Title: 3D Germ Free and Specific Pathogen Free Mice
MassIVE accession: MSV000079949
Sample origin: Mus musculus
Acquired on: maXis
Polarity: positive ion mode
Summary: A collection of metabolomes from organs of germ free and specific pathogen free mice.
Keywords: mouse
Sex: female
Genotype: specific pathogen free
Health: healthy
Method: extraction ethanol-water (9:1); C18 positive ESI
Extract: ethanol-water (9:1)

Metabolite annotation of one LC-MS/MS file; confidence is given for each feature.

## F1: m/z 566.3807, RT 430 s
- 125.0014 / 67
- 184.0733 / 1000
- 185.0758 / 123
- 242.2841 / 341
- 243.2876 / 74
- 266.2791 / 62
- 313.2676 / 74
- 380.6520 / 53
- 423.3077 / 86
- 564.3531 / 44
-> Composition C28H57NO8P+; not identified further. Likely class: Glycerophospholipids.
Peaks: 242.2841 C16H36N+

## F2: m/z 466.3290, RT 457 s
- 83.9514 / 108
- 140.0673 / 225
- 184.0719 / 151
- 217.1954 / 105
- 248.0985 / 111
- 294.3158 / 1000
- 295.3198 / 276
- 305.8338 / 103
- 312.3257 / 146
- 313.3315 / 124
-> Composition C23H49NO6P+; not identified further. Likely class: Glycerophospholipids.
Peaks: 217.1954 C16H25+ | 294.3158 C20H40N+ | 312.3257 C20H42NO+

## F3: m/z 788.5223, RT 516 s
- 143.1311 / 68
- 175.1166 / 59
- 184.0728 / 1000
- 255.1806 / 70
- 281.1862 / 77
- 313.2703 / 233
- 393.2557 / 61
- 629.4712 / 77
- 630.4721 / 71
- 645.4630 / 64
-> Best ion formula, uncertain: C45H75NO8P+. Likely class: Glycerophospholipids.
Peaks: 281.1862 C13H30O4P+ | 629.4712 C39H66O4P+ | 645.4630 C39H66O5P+
